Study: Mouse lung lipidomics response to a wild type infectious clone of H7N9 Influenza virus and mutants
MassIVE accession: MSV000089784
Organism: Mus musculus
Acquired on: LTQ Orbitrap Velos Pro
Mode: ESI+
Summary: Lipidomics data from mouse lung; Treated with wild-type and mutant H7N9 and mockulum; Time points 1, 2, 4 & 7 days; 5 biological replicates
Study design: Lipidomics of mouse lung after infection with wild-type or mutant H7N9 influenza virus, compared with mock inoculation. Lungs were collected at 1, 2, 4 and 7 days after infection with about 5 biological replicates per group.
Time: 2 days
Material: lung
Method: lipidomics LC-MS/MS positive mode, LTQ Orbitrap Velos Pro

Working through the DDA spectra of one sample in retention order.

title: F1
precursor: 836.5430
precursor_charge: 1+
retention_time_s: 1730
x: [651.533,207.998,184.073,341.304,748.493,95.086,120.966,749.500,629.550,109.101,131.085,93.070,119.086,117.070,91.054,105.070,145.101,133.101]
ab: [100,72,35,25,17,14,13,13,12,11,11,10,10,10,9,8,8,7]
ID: Main product ions: 748.493 C42H71NO8P+, 341.304 C21H41O3+. PS 40:6, C46H78NO10P, [M+H]+; phosphatidylserine by its class-specific fragments. Only the total of carbons and double bonds is known.

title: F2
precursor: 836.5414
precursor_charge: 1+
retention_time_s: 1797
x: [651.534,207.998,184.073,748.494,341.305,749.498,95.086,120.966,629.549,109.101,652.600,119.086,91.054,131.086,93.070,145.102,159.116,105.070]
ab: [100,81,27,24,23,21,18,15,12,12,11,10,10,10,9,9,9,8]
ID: Main product ions: 748.494 C42H71NO8P+, 629.549 C41H73O4+, 341.305 C21H41O3+, 95.086 C7H11+. Lipid: PS 40:6 (C46H78NO10P, [M+H]+).

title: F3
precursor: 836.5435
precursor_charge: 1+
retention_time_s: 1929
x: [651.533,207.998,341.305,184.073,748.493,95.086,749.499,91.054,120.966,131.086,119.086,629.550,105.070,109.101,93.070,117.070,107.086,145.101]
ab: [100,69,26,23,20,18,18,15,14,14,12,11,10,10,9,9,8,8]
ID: Assigned ions: 748.493 C42H71NO8P+, 341.305 C21H41O3+, 131.086 C10H11+, 119.086 C9H11+, 95.086 C7H11+, 91.054 C7H7+. Fragments are those of a phosphatidylserine. Mass fits PS 40:6, C46H78NO10P, as [M+H]+.

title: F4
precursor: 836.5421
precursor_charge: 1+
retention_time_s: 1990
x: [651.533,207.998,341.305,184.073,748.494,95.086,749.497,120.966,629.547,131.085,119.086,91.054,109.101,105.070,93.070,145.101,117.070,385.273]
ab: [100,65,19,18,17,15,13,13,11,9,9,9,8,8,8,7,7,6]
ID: Fragment formulas: 748.494 C42H71NO8P+, 341.305 C21H41O3+, 131.085 C10H11+, 95.086 C7H11+. phosphatidylserine; PS 40:6; C46H78NO10P; [M+H]+. Sum composition; the individual chains are not resolved.

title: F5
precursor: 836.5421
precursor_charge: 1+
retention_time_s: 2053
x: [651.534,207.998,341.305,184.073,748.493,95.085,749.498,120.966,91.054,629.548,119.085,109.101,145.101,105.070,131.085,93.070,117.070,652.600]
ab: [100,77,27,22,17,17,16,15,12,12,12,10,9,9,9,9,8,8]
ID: Level 3: PS 40:6 | C46H78NO10P | [M+H]+.

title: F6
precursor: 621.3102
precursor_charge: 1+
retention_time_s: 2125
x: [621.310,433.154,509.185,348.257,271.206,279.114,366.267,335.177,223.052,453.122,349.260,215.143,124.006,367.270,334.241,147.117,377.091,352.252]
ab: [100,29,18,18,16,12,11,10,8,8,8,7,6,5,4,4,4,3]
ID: Assigned ions: 509.185 C25H35O7P2+, 433.154 C19H31O7P2+. Likely formula C33H50O7P2 ([M+H]+, ion C33H51O7P2+). Likely class: Benzene and substituted derivatives. Estimated probability 0.91.
Structure candidates for C33H50O7P2 [M+H]+, most likely first: 0.30 CC(C)(C)c1ccc(OP2OCC3(CO2)COP(=O)(Oc2ccc(C(C)(C)C)cc2C(C)(C)C)OC3)c(C(C)(C)C)c1; 0.04 CC(C)(C)c1ccc(OP2(=O)OCC3(CO2)COP(=O)(c2ccc(C(C)(C)C)cc2C(C)(C)C)OC3)c(C(C)(C)C)c1 (in silico); 0.66 other

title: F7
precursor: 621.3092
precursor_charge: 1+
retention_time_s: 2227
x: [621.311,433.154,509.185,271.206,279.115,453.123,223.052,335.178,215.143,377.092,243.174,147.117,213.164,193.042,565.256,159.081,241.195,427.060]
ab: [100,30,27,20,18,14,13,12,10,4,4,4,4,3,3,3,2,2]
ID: Peaks explained: 509.185 C25H35O7P2+, 433.154 C19H31O7P2+. Likely formula C33H50O7P2 ([M+H]+, ion C33H51O7P2+). Likely class: Benzene and substituted derivatives. Estimated probability 0.96.
Structure candidates for C33H50O7P2 [M+H]+, most likely first: 0.30 CC(C)(C)c1ccc(OP2OCC3(CO2)COP(=O)(Oc2ccc(C(C)(C)C)cc2C(C)(C)C)OC3)c(C(C)(C)C)c1; 0.04 CC(C)(C)c1ccc(OP2(=O)OCC3(CO2)COP(=O)(c2ccc(C(C)(C)C)cc2C(C)(C)C)OC3)c(C(C)(C)C)c1 (in silico); 0.66 other

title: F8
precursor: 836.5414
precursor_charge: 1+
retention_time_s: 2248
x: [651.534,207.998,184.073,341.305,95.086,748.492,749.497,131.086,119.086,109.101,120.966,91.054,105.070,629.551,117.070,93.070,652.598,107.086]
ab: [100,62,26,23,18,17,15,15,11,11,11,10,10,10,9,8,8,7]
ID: Assigned ions: 748.492 C42H71NO8P+, 341.305 C21H41O3+, 131.086 C10H11+, 95.086 C7H11+. [M+H]+ of PS 40:6, C46H78NO10P (rule-based lipid annotation).

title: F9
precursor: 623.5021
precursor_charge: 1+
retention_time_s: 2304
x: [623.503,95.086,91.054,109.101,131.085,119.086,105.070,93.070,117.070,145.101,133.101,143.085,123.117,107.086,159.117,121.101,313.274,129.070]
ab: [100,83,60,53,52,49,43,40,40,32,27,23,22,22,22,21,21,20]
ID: Peaks explained: 109.101 C8H13+, 95.086 C7H11+, 91.054 C7H7+. Likely formula C41H68O5 ([M+H-H2O]+, ion C41H67O4+). Likely class: Glycerolipids. Estimated probability 0.96.

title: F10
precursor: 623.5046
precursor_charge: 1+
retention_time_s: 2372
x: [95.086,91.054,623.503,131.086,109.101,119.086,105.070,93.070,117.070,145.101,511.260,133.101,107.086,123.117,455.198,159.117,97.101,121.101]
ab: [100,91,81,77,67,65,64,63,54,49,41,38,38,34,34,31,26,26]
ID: Likely formula C41H68O5 ([M+H-H2O]+, ion C41H67O4+). Likely class: Glycerolipids. Estimated probability 0.96.

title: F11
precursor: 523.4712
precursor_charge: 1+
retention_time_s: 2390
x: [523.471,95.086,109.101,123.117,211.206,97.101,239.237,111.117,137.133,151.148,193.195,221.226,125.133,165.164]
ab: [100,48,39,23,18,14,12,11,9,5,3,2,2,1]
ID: Peaks explained: 123.117 C9H15+, 109.101 C8H13+, 95.086 C7H11+. Ion formula C33H63O4+; adduct and structure open. Likely class: Glycerolipids. Estimated probability 0.96.

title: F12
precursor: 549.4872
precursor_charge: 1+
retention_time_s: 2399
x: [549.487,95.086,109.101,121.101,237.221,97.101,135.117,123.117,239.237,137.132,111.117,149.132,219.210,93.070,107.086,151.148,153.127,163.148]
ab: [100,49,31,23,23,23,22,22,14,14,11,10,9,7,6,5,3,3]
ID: Peaks explained: 237.221 C16H29O+, 121.101 C9H13+, 109.101 C8H13+, 95.086 C7H11+. Likely formula C35H66O5 ([M+H-H2O]+, ion C35H65O4+). Likely class: Glycerolipids. Estimated probability 0.92.

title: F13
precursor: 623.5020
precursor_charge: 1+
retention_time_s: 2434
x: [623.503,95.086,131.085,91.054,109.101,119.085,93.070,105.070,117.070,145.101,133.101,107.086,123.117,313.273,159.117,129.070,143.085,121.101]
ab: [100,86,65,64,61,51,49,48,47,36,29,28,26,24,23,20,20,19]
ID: Assigned ions: 131.085 C10H11+, 95.086 C7H11+, 91.054 C7H7+. Likely formula C41H68O5 ([M+H-H2O]+, ion C41H67O4+). Likely class: Glycerolipids. Estimated probability 0.96.

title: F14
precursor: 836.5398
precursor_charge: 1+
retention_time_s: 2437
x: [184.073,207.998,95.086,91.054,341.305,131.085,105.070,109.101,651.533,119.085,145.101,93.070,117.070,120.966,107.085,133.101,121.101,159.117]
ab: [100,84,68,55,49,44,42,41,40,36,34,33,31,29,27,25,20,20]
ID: Assigned ions: 341.305 C21H41O3+, 131.085 C10H11+, 109.101 C8H13+, 105.070 C8H9+, 95.086 C7H11+, 91.054 C7H7+. phosphatidylserine; PS 40:6; C46H78NO10P; [M+H]+. Only the total of carbons and double bonds is known.

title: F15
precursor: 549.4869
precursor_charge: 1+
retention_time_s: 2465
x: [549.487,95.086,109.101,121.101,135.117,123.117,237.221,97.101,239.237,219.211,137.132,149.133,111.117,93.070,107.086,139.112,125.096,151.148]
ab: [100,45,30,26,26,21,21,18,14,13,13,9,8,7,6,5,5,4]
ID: Fragments: 237.221 C16H29O+, 135.117 C10H15+, 123.117 C9H15+, 121.101 C9H13+, 109.101 C8H13+, 95.086 C7H11+. Likely formula C35H66O5 ([M+H-H2O]+, ion C35H65O4+). Likely class: Glycerolipids. Estimated probability 0.91.

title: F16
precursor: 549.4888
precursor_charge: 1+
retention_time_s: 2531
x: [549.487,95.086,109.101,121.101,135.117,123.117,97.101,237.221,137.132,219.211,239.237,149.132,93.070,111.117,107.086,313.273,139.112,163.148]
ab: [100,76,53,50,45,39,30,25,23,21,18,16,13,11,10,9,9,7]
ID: Peaks explained: 135.117 C10H15+, 123.117 C9H15+, 121.101 C9H13+, 109.101 C8H13+, 97.101 C7H13+, 95.086 C7H11+. Likely formula C35H66O5 ([M+H-H2O]+, ion C35H65O4+). Likely class: Glycerolipids. Estimated probability 0.91.

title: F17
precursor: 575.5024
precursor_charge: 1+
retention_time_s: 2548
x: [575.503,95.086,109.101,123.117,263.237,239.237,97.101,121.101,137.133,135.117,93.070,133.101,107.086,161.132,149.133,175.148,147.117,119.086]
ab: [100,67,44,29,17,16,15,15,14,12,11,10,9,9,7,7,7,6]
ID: Assigned ions: 263.237 C18H31O+, 239.237 C16H31O+, 123.117 C9H15+, 109.101 C8H13+, 97.101 C7H13+, 95.086 C7H11+. Ion formula C37H67O4+; adduct and structure open. Likely class: Glycerolipids. Estimated probability 0.99.

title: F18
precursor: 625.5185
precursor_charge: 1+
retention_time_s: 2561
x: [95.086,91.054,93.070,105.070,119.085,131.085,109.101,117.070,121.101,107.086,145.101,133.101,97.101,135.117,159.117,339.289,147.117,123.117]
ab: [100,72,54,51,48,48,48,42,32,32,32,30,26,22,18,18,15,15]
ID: Main product ions: 105.070 C8H9+, 95.086 C7H11+, 93.070 C7H9+, 91.054 C7H7+. Likely formula C41H70O5 ([M+H-H2O]+, ion C41H69O4+). Likely class: Glycerolipids. Estimated probability 0.98.

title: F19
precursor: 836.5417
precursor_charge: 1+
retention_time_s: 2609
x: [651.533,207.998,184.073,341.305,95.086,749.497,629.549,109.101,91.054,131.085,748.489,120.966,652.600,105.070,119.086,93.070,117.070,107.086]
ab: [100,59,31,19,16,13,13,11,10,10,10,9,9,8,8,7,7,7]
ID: Fragment formulas: 629.549 C41H73O4+, 341.305 C21H41O3+, 109.101 C8H13+, 95.086 C7H11+. Level 3: PS 40:6 | C46H78NO10P | [M+H]+.

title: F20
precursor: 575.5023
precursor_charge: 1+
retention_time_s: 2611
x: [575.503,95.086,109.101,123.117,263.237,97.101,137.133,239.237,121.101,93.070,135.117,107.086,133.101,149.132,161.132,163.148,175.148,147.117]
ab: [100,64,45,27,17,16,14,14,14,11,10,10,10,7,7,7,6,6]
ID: Peaks explained: 263.237 C18H31O+, 123.117 C9H15+, 109.101 C8H13+, 95.086 C7H11+. Ion formula C37H67O4+; adduct and structure open. Likely class: Glycerolipids. Estimated probability 0.99.

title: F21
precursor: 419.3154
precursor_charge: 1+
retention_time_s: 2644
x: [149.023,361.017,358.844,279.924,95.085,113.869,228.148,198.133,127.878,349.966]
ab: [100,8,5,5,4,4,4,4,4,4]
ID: Peaks explained: 149.023 C8H5O3+, 95.085 C7H11+. Likely formula C26H42O4 ([M+H]+, ion C26H43O4+). Likely class: Benzene and substituted derivatives. Estimated probability 0.95.
Structure candidates for C26H42O4 [M+H]+, most likely first: 0.27 Diisononyl phthalate, CC(C)CCCCCCOC(=O)c1ccccc1C(=O)OCCCCCCC(C)C; 0.06 Octyl decyl phthalate, CCCCCCCCCCOC(=O)c1ccccc1C(=O)OCCCCCCCC; 0.04 1-O-dodecyl 2-O-(4-methylpentyl) benzene-1,2-dicarboxylate, CCCCCCCCCCCCOC(=O)c1ccccc1C(=O)OCCCC(C)C; 0.04 Dinonyl phthalate, CCCCCCCCCOC(=O)c1ccccc1C(=O)OCCCCCCCCC; 0.59 other

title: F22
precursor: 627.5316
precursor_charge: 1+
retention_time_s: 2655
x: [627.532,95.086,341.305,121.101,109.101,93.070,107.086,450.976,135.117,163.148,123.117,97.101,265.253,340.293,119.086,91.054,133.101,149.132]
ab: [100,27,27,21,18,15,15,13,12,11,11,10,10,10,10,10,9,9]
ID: Main product ions: 341.305 C21H41O3+, 121.101 C9H13+, 109.101 C8H13+, 107.086 C8H11+, 95.086 C7H11+, 93.070 C7H9+. Likely formula C41H72O5 ([M+H-H2O]+, ion C41H71O4+). Likely class: Glycerolipids. Estimated probability 0.90.

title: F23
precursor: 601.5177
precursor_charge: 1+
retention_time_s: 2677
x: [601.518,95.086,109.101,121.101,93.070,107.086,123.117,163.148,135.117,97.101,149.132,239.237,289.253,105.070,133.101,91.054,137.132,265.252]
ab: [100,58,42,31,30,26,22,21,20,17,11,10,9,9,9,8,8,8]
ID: Fragments: 121.101 C9H13+, 109.101 C8H13+, 95.086 C7H11+, 93.070 C7H9+. Likely formula C39H70O5 ([M+H-H2O]+, ion C39H69O4+). Likely class: Glycerolipids. Estimated probability 0.96.

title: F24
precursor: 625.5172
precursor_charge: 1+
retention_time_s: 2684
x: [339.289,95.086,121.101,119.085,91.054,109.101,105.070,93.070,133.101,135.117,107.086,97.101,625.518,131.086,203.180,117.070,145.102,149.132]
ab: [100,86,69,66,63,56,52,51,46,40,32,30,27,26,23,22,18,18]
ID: Fragment formulas: 339.289 C21H39O3+, 95.086 C7H11+. Likely formula C41H70O5 ([M+H-H2O]+, ion C41H69O4+). Likely class: Glycerolipids. Estimated probability 0.97.

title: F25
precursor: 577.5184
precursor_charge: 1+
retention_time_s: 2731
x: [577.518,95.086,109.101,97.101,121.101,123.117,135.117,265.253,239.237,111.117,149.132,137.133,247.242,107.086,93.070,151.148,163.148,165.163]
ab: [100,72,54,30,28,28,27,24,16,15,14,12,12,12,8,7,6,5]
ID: Fragment formulas: 135.117 C10H15+, 123.117 C9H15+, 121.101 C9H13+, 109.101 C8H13+, 97.101 C7H13+, 95.086 C7H11+. Ion formula C37H69O4+; adduct and structure open. Likely class: Glycerolipids. Estimated probability 1.00.

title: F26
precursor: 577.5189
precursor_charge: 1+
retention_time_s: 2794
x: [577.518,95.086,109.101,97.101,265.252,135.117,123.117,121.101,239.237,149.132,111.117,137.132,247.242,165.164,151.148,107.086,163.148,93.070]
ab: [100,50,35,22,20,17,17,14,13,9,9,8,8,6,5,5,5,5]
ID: Main product ions: 109.101 C8H13+, 95.086 C7H11+. Ion formula C37H69O4+; adduct and structure open. Likely class: Glycerolipids. Estimated probability 1.00.

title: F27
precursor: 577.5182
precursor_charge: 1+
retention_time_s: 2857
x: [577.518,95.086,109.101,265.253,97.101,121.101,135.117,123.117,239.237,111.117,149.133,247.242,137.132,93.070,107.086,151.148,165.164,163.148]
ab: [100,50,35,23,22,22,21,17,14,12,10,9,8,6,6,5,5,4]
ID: Main product ions: 265.253 C18H33O+, 135.117 C10H15+, 121.101 C9H13+, 109.101 C8H13+, 97.101 C7H13+, 95.086 C7H11+. Ion formula C37H69O4+; adduct and structure open. Likely class: Glycerolipids. Estimated probability 1.00.

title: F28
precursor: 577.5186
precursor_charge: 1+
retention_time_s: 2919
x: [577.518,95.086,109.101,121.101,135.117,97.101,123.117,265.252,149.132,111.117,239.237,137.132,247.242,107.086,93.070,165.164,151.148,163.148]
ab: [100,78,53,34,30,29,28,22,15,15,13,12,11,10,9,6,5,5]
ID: Fragment formulas: 109.101 C8H13+, 95.086 C7H11+. Ion formula C37H69O4+; adduct and structure open. Likely class: Glycerolipids. Estimated probability 1.00.

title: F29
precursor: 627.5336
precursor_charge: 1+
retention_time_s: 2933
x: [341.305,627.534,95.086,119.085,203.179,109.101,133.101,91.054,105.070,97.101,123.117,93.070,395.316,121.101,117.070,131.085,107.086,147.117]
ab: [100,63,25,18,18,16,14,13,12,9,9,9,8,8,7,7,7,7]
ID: Peaks explained: 341.305 C21H41O3+, 203.179 C15H23+, 119.085 C9H11+, 95.086 C7H11+. Likely formula C41H72O5 ([M+H-H2O]+, ion C41H71O4+). Likely class: Glycerolipids. Estimated probability 0.95.
